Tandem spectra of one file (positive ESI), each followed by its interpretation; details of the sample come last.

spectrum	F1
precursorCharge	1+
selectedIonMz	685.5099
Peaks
mz = 89.060; y = 100; label = C4H9O2+
mz = 133.086; y = 51; label = C6H13O3+
mz = 71.086; y = 28; label = C5H11+
mz = 57.070; y = 12; label = C4H9+
mz = 85.101; y = 12; label = C6H13+
mz = 73.065; y = 8; label = C4H9O+
mz = 107.070; y = 7; label = C4H11O3+
mz = 138.038; y = 6
mz = 505.208; y = 6
mz = 142.918; y = 6
$$$$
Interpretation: C35H73O12+; most likely C35H72O12 as [M+H]+. No structure assigned. Likely class: Organooxygen compounds. Estimated probability 0.95. Eluted at 443 s.
Candidates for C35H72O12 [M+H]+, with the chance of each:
CCCCCCCCCCCCCOCCOCCOCCOCCOCCOCCOCCOCCOCCOCCOCCO: 30%
CC(C)CCCCCCCCCCOCCOCCOCCOCCOCCOCCOCCOCCOCCOCCOCCO: 9%
CCCCCCC(C)CCCCCOCCOCCOCCOCCOCCOCCOCCOCCOCCOCCOCCO (in silico): 3%
something else: 58%

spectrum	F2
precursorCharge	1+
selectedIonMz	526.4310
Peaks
mz = 89.060; y = 100
mz = 133.086; y = 63
mz = 177.112; y = 18
mz = 327.201; y = 17; label = C14H31O8+
mz = 57.070; y = 17; label = C4H9+
mz = 71.086; y = 10; label = C5H11+
mz = 85.102; y = 8; label = C6H13+
mz = 235.789; y = 5
mz = 136.996; y = 4
$$$$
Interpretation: C27H60NO8+; most likely C27H56O8 as [M+NH4]+. No structure assigned. Likely class: Organooxygen compounds. Estimated probability 0.96. Eluted at 453 s.
Candidates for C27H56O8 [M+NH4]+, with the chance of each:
CCCCCCCCCCCCCOCCOCCOCCOCCOCCOCCOCCO: 19%
CCCCCCCCCCCC(C)OCCOCCOCCOCCOCCOCCOCCO (in silico): 10%
something else: 71%

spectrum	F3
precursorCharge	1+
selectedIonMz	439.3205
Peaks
mz = 353.248; y = 100; label = C24H33O2+ (loss of C5H10O)
mz = 57.070; y = 62; label = C4H9+
mz = 439.321; y = 41; label = precursor
mz = 297.184; y = 20; label = C20H25O2+
mz = 354.249; y = 10
mz = 213.128; y = 6; label = C15H17O+
mz = 195.138; y = 6; label = C12H19O2+
mz = 109.102; y = 5; label = C8H13+
mz = 204.891; y = 5
mz = 268.213; y = 5
$$$$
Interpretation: Composition C29H43O3+; not identified further. Estimated probability 0.96. Eluted at 490 s.

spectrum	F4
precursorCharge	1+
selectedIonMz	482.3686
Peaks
mz = 89.060; y = 100; label = C4H9O2+
mz = 103.039; y = 69; label = C4H7O3+
mz = 133.086; y = 43; label = C6H13O3+
mz = 71.086; y = 39; label = C5H11+
mz = 57.070; y = 38; label = C4H9+
mz = 85.101; y = 27; label = C6H13+
mz = 59.050; y = 11; label = C3H7O+
mz = 87.044; y = 11; label = C4H7O2+
mz = 147.102; y = 9; label = C7H15O3+
mz = 103.075; y = 8; label = C5H11O2+
$$$$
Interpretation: C24H52NO8+; most likely C24H48O8 as [M+NH4]+. No structure assigned. Estimated probability 0.97. Eluted at 427 s.
Candidates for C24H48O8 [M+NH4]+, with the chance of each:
3,6,9,12,15,18-Hexaoxatriacontanoic acid, CCCCCCCCCCCCOCCOCCOCCOCCOCCOCC(=O)O: 24%
CCCCCCCCOCCOCCOCCOCCOCCOCC(=O)OC(C)(C)C: 7%
something else: 69%

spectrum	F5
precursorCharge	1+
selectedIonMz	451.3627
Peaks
mz = 89.060; y = 100
mz = 133.086; y = 37
mz = 57.070; y = 31; label = C4H9+
mz = 71.086; y = 24; label = C5H11+
mz = 85.101; y = 18; label = C6H13+
mz = 177.112; y = 7
mz = 73.065; y = 5; label = C4H9O+
mz = 97.102; y = 3
mz = 107.070; y = 3
mz = 99.117; y = 3
$$$$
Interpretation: Composition C24H51O7+; not identified further. Likely class: Organooxygen compounds. Estimated probability 1.00. Eluted at 428 s.

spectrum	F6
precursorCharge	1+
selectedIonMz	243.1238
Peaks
mz = 243.123; y = 100; label = precursor
mz = 201.115; y = 24; label = C11H13N4+ (loss of C2H2O)
mz = 202.110; y = 8; label = C12H14N2O+•
mz = 160.087; y = 7; label = C9H10N3+ (loss of C4H5NO)
mz = 201.077; y = 6; label = C10H9N4O+ (loss of C3H6)
mz = 225.116; y = 6
mz = 184.087; y = 6; label = C11H10N3+ (loss of C2H5NO)
mz = 161.083; y = 5; label = C8H9N4+ (loss of C5H6O)
mz = 186.103; y = 5; label = C11H12N3+ (loss of C2H3NO)
mz = 198.102; y = 5; label = C12H12N3+ (loss of CH3NO)
$$$$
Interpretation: Tentative composition C13H15N4O+. Estimated probability 0.55. Eluted at 705 s.

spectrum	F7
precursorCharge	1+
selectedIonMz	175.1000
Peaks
mz = 175.098; y = 100; label = precursor
mz = 148.087; y = 21; label = C8H10N3+ (loss of HCN)
mz = 158.071; y = 16; label = C9H8N3+ (loss of NH3)
mz = 134.071; y = 15; label = C7H8N3+ (loss of C2H3N)
mz = 135.092; y = 6; label = C8H11N2+ (loss of CN2)
mz = 133.076; y = 6; label = C8H9N2+ (loss of CH2N2)
mz = 136.099; y = 5
mz = 135.055; y = 5
mz = 161.094; y = 4
mz = 159.092; y = 4
$$$$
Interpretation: Composition C9H11N4+; not identified further. Estimated probability 0.91. Eluted at 707 s.

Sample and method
Species: Homo sapiens
Acquired on: Q Exactive
Time: 12:00 h
Material: saliva
Extract: 80% methanol
Project: SEED - Saliva Dataset
